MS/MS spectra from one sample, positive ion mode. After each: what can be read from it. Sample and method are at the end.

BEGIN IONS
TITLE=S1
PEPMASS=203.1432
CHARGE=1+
203.143 100 C14H19O+ (precursor)
185.133 37 C14H17+ (H2O lost)
170.110 69 C13H14+•
160.088 10 C11H12O+•
159.082 10
157.099 11
156.093 10 C12H12+•
155.085 38 C12H11+ (C2H8O lost)
142.078 8 C11H10+•
141.070 9 C11H9+ (C3H10O lost)
END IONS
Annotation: Ion formula C14H19O+; adduct and structure open. Elutes at 5.2 min.

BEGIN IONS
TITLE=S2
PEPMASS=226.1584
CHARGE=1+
226.159 100 C16H20N+ (precursor)
191.180 9
170.098 12
148.112 8 C10H14N+ (C6H6 lost)
135.119 8
135.099 11
134.096 69 C9H12N+ (C7H8 lost)
128.060 8
121.100 11 C9H13+ (C7H7N lost)
105.069 7
END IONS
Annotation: Ion formula C16H20N+; adduct and structure open. Elutes at 6.7 min.

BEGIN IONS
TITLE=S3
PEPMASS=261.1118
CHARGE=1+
261.112 100 C15H17O4+ (precursor)
217.089 7
215.107 9 C14H15O2+ (CH2O2 lost)
205.087 7 C12H13O3+ (C3H4O lost)
187.075 14 C12H11O2+ (C3H6O2 lost)
181.125 8
161.059 25 C10H9O2+ (C5H8O2 lost)
159.081 7 C11H11O+ (C4H6O3 lost)
133.065 7 C9H9O+ (C6H8O3 lost)
103.053 7
END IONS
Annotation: Ion formula C15H17O4+; adduct and structure open. Elutes at 3.2 min.

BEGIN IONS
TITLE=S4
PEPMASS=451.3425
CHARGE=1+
451.341 100 C27H47O5+ (precursor)
435.346 14
434.333 25
433.331 80 C27H45O4+ (H2O lost)
417.334 22
415.320 39 C27H43O3+ (2 H2O lost)
397.310 18 C27H41O2+ (3 H2O lost)
279.231 16 C18H31O2+ (C9H16O3 lost)
263.236 19 C18H31O+ (C9H16O4 lost)
183.138 34 C11H19O2+
END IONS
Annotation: Ion formula C27H47O5+; adduct and structure open. Elutes at 6.4 min.

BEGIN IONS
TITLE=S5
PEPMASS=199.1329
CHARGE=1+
182.126 13
181.122 100 C11H17O2+ (H2O lost)
167.107 25 C10H15O2+ (CH4O lost)
149.096 30 C10H13O+ (CH6O2 lost)
131.085 18 C10H11+ (CH8O3 lost)
125.057 7
121.100 29 C9H13+ (C2H6O3 lost)
121.065 15 C8H9O+ (C3H10O2 lost)
116.062 9
111.043 16 C6H7O2+ (C5H12O lost)
END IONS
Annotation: Ion formula C11H19O3+; adduct and structure open. Elutes at 3.9 min.

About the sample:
Organism: Cyanobacteria
Mass spectrometer: maXis
Project: Cyanobacteria Plate 32 33 34
